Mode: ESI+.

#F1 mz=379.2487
(169.1012, 11.9) [C13H13+]
(171.1171, 11.3) [C13H15+]
(197.1328, 14.0) [C15H17+]
(251.1799, 48.7)
(253.1956, 17.0)
(255.2109, 11.3)
(269.2271, 13.5)
(279.2102, 21.7) [C21H27+]
(297.2215, 84.4) [C21H29O+ (loss of CH6O4)]
(315.2318, 16.6) [C21H31O2+ (loss of CH2O2 + H2O)]
(325.2166, 100.0) [C22H29O2+ (loss of 3 H2O)]
(343.2271, 56.0) [C22H31O3+ (loss of 2 H2O)]
(361.2387, 45.1) [C22H33O4+ (loss of H2O)]
(379.2467, 88.5) [C22H35O5+ precursor]
Annotation: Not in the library, but it fragments like 3a-7,12-diketo-cholanic-acid (CC(CCC(=O)O)C1CCC2C3C(=O)CC4CC(O)CCC4(C)C3CC(=O)C12C) offset by -26.0157 = -C2H2. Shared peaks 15, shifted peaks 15. Likely C22H34O5, observed as [M+H]+. The scaffold is a hypothesis. RT 208 s.

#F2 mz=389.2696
(95.0857, 15.2) [C7H11+]
(119.0858, 12.7) [C9H11+]
(133.1013, 9.8) [C10H13+]
(145.1015, 11.7) [C11H13+]
(157.1016, 16.3) [C12H13+]
(159.1168, 17.5) [C12H15+]
(211.1485, 20.6) [C16H19+]
(225.1640, 13.1) [C17H21+]
(247.1700, 10.4) [C16H23O2+]
(317.2271, 14.7) [C24H29+ (loss of H8O4)]
(335.2377, 39.2) [C24H31O+ (loss of 3 H2O)]
(353.2482, 100.0) [C24H33O2+ (loss of 2 H2O)]
(371.2589, 83.3) [C24H35O3+ (loss of H2O)]
(389.2695, 29.3) [C24H37O4+ precursor]
Annotation: Composition C24H37O4+; not identified further. Likely class: Steroids and steroid derivatives. RT 212 s.

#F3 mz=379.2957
(81.0703, 7.7) [C6H9+]
(95.0858, 10.0) [C7H11+]
(109.1013, 4.5) [C8H13+]
(147.1171, 5.1) [C11H15+]
(245.1903, 4.7) [C17H25O+]
(251.1789, 7.4) [C19H23+]
(297.2225, 9.3) [C21H29O+ (loss of CH10N2O2)]
(325.2163, 20.7)
(343.2267, 10.1)
(344.2591, 13.8) [C22H34NO2+ (loss of H2O + NH3)]
(361.2370, 13.7)
(361.2858, 21.9) [C22H37N2O2+ (loss of H2O)]
(362.2700, 20.9) [C22H36NO3+ (loss of NH3)]
(379.2964, 100.0) [C22H39N2O3+ precursor]
Annotation: Composition C22H39N2O3+; not identified further. RT 213 s.

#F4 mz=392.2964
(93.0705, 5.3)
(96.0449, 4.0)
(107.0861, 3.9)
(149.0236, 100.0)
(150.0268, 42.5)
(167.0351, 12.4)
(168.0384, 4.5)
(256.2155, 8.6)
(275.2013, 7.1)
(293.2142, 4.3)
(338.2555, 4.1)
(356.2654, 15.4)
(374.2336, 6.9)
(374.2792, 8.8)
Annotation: No confident match or formula. RT 214 s.

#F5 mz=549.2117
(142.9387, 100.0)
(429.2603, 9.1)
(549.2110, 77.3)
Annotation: Unassigned. RT 215 s.

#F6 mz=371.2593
(95.0858, 13.0) [C7H11+]
(119.0855, 10.5) [C9H11+]
(133.1014, 10.6) [C10H13+]
(147.1169, 12.2) [C11H15+]
(157.1016, 13.1) [C12H13+]
(159.1167, 11.5) [C12H15+]
(199.1488, 11.4) [C15H19+]
(211.1486, 13.9) [C16H19+]
(225.1647, 9.5) [C17H21+]
(229.1594, 11.8) [C16H21O+]
(317.2257, 10.4)
(335.2381, 41.8) [C24H31O+ (loss of 2 H2O)]
(353.2478, 72.3) [C24H33O2+ (loss of H2O)]
(371.2588, 100.0) [C24H35O3+ precursor]
Annotation: Composition C24H35O3+; not identified further. Likely class: Steroids and steroid derivatives. May be an in-source fragment. RT 217 s.

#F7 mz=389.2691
(95.0856, 15.6) [C7H11+]
(145.1012, 13.1) [C11H13+]
(147.1165, 11.2) [C11H15+]
(157.1015, 12.9) [C12H13+]
(159.1167, 15.1) [C12H15+]
(197.1332, 11.6) [C15H17+]
(211.1480, 22.3) [C16H19+]
(229.1593, 12.1) [C16H21O+]
(247.1687, 16.5) [C16H23O2+]
(317.2270, 11.0) [C24H29+ (loss of H8O4)]
(335.2373, 40.6) [C24H31O+ (loss of 3 H2O)]
(353.2480, 100.0) [C24H33O2+ (loss of 2 H2O)]
(371.2589, 51.0) [C24H35O3+ (loss of H2O)]
(389.2701, 61.0) [C24H37O4+ precursor]
Annotation: Composition C24H37O4+; not identified further. Likely class: Steroids and steroid derivatives. May be an in-source fragment. RT 217 s.

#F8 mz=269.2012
(184.0997, 100.0) [C12H12N2+•]
(185.1075, 39.7) [C12H13N2+ (loss of C6H12)]
(212.1264, 2.4)
(269.2011, 18.8) [C18H25N2+ precursor]
Annotation: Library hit: 6PPD; C18H24N2; [M+H]+; CC(C)CC(C)Nc1ccc(Nc2ccccc2)cc1. RT 222 s.

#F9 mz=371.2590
(95.0856, 12.5) [C7H11+]
(145.1016, 15.2) [C11H13+]
(157.1019, 12.2) [C12H13+]
(159.1171, 14.8) [C12H15+]
(185.1327, 10.8) [C14H17+]
(197.1329, 10.5) [C15H17+]
(211.1486, 19.5) [C16H19+]
(213.1640, 11.6) [C16H21+]
(229.1588, 21.2) [C16H21O+]
(245.1551, 9.8)
(317.2263, 11.5) [C24H29+ (loss of 3 H2O)]
(335.2375, 32.3) [C24H31O+ (loss of 2 H2O)]
(353.2481, 88.3) [C24H33O2+ (loss of H2O)]
(371.2588, 100.0) [C24H35O3+ precursor]
Annotation: Composition C24H35O3+; not identified further. May be an in-source fragment. RT 222 s.

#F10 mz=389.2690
(95.0855, 12.8) [C7H11+]
(119.0857, 11.3) [C9H11+]
(133.1014, 9.2) [C10H13+]
(145.1015, 13.6) [C11H13+]
(157.1015, 12.6) [C12H13+]
(211.1485, 14.6) [C16H19+]
(229.1592, 9.8) [C16H21O+]
(245.1539, 19.7) [C16H21O2+]
(247.1702, 9.4) [C16H23O2+]
(317.2267, 19.1) [C24H29+ (loss of H8O4)]
(335.2374, 35.6) [C24H31O+ (loss of 3 H2O)]
(353.2480, 100.0) [C24H33O2+ (loss of 2 H2O)]
(371.2587, 62.9) [C24H35O3+ (loss of H2O)]
(389.2694, 40.3) [C24H37O4+ precursor]
Annotation: Composition C24H37O4+; not identified further. Likely class: Steroids and steroid derivatives. May be an in-source fragment. RT 223 s.

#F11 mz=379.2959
(81.0702, 7.8) [C6H9+]
(95.0857, 5.8) [C7H11+]
(147.0807, 7.7) [C10H11O+]
(163.0756, 7.8) [C10H11O2+]
(175.0757, 8.8) [C11H11O2+]
(227.1798, 6.4)
(245.1904, 12.3) [C17H25O+]
(255.1738, 6.3)
(273.1854, 12.5)
(290.2117, 10.6) [C18H28NO2+ (loss of C4H11NO)]
(344.2592, 45.1) [C22H34NO2+ (loss of H2O + NH3)]
(361.2855, 100.0) [C22H37N2O2+ (loss of H2O)]
(362.2700, 6.4) [C22H36NO3+ (loss of NH3)]
(379.2954, 56.2) [C22H39N2O3+ precursor]
Annotation: C22H39N2O3+; most likely C22H38N2O3 as [M+H]+. No structure assigned. RT 223 s.

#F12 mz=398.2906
(145.1013, 2.8)
(147.1169, 2.2)
(159.1169, 4.1) [C12H15+]
(171.1169, 2.3)
(217.1227, 2.9)
(245.1541, 2.4)
(251.1799, 2.4)
(253.1954, 36.6) [C19H25+]
(281.2267, 3.6)
(309.2216, 5.1) [C22H29O+ (loss of H11NO4)]
(327.2324, 100.0) [C22H31O2+ (loss of H9NO3)]
(345.2429, 35.8) [C22H33O3+ (loss of 2 H2O + NH3)]
(363.2535, 4.2) [C22H35O4+ (loss of H2O + NH3)]
Annotation: C22H40NO5+; most likely C22H36O5 as [M+NH4]+. No structure assigned. Likely class: Steroids and steroid derivatives. RT 231 s.
Ranked candidates for C22H36O5 [M+NH4]+: Bisnorcholic acid, CC(C(=O)O)C1CCC2C3C(O)CC4CC(O)CCC4(C)C3CC(O)C12C, p=0.40 | Dinoravicholic acid, CC(C(=O)O)C1C(O)CC2C3C(O)CC4CC(O)CCC4(C)C3CCC21C, p=0.08 | Dinorhyocholic acid, CC(C(=O)O)C1CCC2C3C(O)C(O)C4CC(O)CCC4(C)C3CCC12C, p=0.05 | something else, p=0.47

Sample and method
Source: Mus musculus
Instrument: Q Exactive
Preparation in this study: Feces homogenized in 50% MeOH/water 1:10 w/v, dried, resuspended with sulfadimethoxine standard. Kinetex polar C18 UPLC, Q Exactive Orbitrap, positive ESI, data-dependent MS/MS.
Method: LC-MS/MS positive mode, Q Exactive, C18
Extract: 50% methanol in water
Material: feces
Title: Sex differences in HCC mouse fecal
Accession: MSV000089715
